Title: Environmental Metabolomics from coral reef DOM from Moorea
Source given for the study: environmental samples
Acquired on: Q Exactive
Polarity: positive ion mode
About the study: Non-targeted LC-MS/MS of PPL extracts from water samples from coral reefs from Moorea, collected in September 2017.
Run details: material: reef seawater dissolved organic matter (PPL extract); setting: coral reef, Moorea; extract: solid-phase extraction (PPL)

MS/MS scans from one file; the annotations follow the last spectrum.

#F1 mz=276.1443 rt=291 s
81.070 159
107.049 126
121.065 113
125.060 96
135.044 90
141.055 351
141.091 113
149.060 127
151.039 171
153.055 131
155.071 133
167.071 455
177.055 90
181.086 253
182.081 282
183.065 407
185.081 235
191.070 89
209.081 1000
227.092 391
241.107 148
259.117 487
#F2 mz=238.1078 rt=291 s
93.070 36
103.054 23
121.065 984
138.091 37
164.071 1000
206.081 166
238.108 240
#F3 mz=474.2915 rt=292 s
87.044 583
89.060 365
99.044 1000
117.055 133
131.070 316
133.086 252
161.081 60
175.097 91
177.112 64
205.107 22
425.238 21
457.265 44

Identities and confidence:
F1 (276.1443): Ion formula C12H22NO6+; adduct and structure open.
Fragment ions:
  241.107: C12H17O5+ loss of H2O + NH3
  227.092: C11H15O5+ loss of CH7NO
  209.081: C11H13O4+ loss of CH9NO2
  191.070: C11H11O3+ loss of CH11NO3
  185.081: C9H13O4+ loss of C3H9NO2
  183.065: C9H11O4+ loss of C3H11NO2
  182.081: C9H12NO3+ loss of C3H10O3
  181.086: C10H13O3+ loss of C2H9NO3
  177.055: C10H9O3+ loss of C2H13NO3
  167.071: C9H11O3+
  155.071: C8H11O3+
  151.039: C8H7O3+
  149.060: C9H9O2+
  141.091: C8H13O2+
  141.055: C7H9O3+
  135.044: C8H7O2+
  125.060: C7H9O2+
  121.065: C8H9O+
  107.049: C7H7O+
  81.070: C6H9+
F2 (238.1078): Ion formula C12H16NO4+; adduct and structure open.
Fragment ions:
  238.108: C12H16NO4+ (precursor)
  206.081: C11H12NO3+ loss of CH4O
  164.071: C9H10NO2+ loss of C3H6O2
  121.065: C8H9O+
F3 (474.2915): C20H44NO11+; most likely C20H40O11 as [M+NH4]+. No structure assigned.
Fragment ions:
  457.265: C20H41O11+ loss of NH3
  177.112: C8H17O4+
  175.097: C8H15O4+
  161.081: C7H13O4+
  133.086: C6H13O3+
  131.070: C6H11O3+
  117.055: C5H9O3+
  99.044: C5H7O2+
  89.060: C4H9O2+
  87.044: C4H7O2+
Chance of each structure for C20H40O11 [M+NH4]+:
  COC(=O)CCOCCOCCOCCOCCOCCOCCOCCOCCO (0.45)
  other (0.55)
